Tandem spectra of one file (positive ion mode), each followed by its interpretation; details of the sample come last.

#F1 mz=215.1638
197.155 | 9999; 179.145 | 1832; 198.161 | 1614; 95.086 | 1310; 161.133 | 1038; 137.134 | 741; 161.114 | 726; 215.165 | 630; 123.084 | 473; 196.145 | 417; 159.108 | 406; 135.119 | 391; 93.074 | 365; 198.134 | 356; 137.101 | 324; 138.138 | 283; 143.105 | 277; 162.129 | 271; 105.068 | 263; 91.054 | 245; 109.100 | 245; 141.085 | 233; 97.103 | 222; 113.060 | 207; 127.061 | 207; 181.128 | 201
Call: Likely formula C12H22O3 ([M+H]+, ion C12H23O3+). RT = 5.2 min

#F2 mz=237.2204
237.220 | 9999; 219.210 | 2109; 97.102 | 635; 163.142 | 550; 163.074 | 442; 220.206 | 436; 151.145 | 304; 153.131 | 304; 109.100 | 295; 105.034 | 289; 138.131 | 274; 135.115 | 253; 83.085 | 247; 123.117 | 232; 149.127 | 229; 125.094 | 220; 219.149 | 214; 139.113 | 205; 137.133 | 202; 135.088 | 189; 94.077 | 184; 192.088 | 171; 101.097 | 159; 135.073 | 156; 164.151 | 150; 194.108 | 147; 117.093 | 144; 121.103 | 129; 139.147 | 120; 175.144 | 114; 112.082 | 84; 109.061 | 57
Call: The ion is C16H29O+. RT = 7.1 min

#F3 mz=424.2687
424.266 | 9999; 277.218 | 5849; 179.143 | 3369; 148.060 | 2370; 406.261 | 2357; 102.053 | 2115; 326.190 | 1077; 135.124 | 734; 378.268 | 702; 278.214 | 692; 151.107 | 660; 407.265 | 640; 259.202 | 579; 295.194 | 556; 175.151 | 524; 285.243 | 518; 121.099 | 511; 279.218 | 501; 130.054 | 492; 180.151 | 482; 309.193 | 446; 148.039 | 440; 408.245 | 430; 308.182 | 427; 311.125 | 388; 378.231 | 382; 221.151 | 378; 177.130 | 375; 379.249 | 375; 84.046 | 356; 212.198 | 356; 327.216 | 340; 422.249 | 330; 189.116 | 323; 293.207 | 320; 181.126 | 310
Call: Likely formula C23H37NO6 ([M+H]+, ion C23H38NO6+). Class: Carboxylic acids and derivatives. RT = 5.2 min

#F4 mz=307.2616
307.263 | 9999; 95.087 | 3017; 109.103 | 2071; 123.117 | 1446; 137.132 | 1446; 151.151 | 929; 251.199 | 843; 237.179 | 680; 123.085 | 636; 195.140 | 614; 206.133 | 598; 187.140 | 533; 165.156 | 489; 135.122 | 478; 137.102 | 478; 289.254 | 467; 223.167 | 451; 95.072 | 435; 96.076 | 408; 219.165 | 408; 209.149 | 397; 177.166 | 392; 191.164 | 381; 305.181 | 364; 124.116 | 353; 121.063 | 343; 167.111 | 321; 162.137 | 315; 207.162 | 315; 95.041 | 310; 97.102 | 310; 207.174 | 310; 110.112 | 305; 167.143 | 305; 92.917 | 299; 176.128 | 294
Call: The ion is C20H35O2+. RT = 6.5 min

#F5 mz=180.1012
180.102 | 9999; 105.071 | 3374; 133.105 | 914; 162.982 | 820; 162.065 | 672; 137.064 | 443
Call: The ion is C10H14NO2+. RT = 1.1 min

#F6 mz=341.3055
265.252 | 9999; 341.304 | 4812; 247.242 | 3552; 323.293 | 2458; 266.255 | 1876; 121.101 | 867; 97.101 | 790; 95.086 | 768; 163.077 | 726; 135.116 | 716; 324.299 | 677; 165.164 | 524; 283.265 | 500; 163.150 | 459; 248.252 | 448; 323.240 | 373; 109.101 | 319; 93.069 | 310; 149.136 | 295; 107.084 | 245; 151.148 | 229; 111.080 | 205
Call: The ion is C21H41O3+. Class: Fatty Acyls. RT = 8.0 min

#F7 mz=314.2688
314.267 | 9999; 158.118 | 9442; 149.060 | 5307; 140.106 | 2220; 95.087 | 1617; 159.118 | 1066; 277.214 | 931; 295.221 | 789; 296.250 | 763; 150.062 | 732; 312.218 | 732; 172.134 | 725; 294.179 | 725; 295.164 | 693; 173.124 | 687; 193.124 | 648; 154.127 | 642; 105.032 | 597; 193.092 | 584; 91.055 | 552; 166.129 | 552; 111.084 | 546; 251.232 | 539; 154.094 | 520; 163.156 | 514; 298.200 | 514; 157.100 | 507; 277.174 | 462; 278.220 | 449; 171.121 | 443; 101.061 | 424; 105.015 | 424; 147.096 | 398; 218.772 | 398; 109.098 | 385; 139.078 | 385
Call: The ion is C18H36NO3+. RT = 4.4 min

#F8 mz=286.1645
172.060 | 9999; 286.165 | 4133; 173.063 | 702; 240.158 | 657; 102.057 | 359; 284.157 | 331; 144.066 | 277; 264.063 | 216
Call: Likely formula C14H23NO5 ([M+H]+, ion C14H24NO5+). Class: Carboxylic acids and derivatives. RT = 2.4 min

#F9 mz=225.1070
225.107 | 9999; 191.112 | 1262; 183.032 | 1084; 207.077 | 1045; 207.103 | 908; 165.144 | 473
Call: Unknown. RT = 1.8 min

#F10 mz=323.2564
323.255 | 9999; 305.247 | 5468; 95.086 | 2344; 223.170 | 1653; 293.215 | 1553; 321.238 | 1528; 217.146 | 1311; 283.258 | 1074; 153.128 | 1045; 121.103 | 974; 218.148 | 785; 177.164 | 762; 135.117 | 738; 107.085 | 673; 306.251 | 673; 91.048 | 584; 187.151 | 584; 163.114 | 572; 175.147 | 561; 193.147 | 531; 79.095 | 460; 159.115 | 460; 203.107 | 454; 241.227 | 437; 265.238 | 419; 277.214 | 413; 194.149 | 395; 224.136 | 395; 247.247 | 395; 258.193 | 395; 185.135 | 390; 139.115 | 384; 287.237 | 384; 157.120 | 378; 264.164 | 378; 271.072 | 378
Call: The ion is C20H35O3+. RT = 6.5 min

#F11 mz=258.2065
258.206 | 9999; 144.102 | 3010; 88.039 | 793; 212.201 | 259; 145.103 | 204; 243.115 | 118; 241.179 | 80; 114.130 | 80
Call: Likely formula C14H27NO3 ([M+H]+, ion C14H28NO3+). Class: Carboxylic acids and derivatives. RT = 3.5 min

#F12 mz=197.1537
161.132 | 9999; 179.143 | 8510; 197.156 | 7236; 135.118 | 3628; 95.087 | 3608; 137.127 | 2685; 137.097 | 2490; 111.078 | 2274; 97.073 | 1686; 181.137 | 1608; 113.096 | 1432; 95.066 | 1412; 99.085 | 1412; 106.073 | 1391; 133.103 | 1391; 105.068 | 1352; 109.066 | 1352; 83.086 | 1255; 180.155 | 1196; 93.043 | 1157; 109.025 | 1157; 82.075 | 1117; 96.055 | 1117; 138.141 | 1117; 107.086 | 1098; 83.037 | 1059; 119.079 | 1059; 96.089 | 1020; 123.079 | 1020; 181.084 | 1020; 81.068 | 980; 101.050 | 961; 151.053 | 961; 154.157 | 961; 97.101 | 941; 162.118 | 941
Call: The ion is C12H21O2+. RT = 5.2 min.
Structure candidates for C12H20O2 [M+H]+, most likely first: 6-Dodecen-4-olide, CCCCCC=CCC1CCC(=O)O1 0.31; CC1OC2CCCCC(=O)C2(C)C1C 0.13; 5,5-dibutylfuran-2-one, CCCCC1(CCCC)C=CC(=O)O1 0.05; something else 0.51

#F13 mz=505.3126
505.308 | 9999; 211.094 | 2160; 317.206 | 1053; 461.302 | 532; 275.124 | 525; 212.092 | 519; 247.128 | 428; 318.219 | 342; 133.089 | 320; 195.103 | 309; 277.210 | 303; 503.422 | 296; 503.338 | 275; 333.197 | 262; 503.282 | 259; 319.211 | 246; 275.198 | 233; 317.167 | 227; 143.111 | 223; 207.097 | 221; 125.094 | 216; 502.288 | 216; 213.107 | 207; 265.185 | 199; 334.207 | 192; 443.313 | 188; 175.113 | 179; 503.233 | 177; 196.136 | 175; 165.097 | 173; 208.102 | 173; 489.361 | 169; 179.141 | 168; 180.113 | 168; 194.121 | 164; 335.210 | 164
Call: Not annotated. RT = 6.4 min

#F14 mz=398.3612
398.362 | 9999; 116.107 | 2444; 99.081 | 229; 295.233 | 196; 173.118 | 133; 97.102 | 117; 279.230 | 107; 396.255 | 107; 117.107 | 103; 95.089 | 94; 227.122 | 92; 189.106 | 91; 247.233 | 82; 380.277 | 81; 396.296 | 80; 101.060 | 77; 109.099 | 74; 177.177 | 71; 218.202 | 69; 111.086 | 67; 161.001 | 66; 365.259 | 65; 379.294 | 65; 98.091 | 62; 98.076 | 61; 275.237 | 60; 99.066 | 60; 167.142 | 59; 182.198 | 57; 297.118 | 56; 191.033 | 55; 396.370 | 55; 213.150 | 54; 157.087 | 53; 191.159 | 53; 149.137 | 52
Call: The ion is C24H48NO3+. RT = 5.5 min

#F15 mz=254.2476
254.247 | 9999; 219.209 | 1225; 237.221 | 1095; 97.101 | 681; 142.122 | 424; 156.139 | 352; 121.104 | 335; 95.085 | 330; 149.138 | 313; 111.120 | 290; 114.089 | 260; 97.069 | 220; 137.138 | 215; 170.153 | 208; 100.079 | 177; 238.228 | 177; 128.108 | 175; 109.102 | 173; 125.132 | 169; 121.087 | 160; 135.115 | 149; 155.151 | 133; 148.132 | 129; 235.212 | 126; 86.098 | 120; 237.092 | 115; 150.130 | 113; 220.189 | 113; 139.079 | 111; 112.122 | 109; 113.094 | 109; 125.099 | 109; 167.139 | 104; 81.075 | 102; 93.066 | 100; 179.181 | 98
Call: The ion is C16H32NO+. RT = 6.6 min

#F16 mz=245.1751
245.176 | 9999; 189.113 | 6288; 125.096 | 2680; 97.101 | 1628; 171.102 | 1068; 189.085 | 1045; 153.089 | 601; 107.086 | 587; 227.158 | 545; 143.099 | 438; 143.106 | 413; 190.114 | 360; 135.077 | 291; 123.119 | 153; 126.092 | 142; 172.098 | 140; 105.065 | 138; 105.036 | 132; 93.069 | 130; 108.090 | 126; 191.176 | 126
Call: Likely formula C13H24O4 ([M+H]+, ion C13H25O4+). RT = 5.1 min

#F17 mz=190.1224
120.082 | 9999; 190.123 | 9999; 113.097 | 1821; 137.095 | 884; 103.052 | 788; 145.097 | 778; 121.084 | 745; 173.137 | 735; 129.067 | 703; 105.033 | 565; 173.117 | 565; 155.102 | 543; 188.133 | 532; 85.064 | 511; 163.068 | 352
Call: The ion is C12H16NO+. RT = 3.0 min

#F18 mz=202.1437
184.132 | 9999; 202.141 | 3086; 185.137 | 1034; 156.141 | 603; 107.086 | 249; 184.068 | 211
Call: Likely formula C10H19NO3 ([M+H]+, ion C10H20NO3+). RT = 2.7 min.
Structure candidates for C10H19NO3 [M+H]+, most likely first: 9-(methylamino)-9-oxononanoic acid, CNC(=O)CCCCCCCC(=O)O 0.31; something else 0.69

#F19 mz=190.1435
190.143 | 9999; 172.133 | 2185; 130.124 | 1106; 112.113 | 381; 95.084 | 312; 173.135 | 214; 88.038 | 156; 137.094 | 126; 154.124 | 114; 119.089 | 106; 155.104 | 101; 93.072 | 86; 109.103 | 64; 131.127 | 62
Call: The ion is C9H20NO3+. Class: Carboxylic acids and derivatives. RT = 2.1 min

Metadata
Source: Homo sapiens
Mass spectrometer: maXis
Preparation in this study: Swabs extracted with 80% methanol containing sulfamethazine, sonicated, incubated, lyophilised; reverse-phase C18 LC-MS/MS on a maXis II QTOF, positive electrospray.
Sample metadata: extract: 80% methanol; method: reverse phase C18, positive ESI, maXis II; material: skin swab; treatment: decomposition of donor body outdoors; clinical group: deceased
Data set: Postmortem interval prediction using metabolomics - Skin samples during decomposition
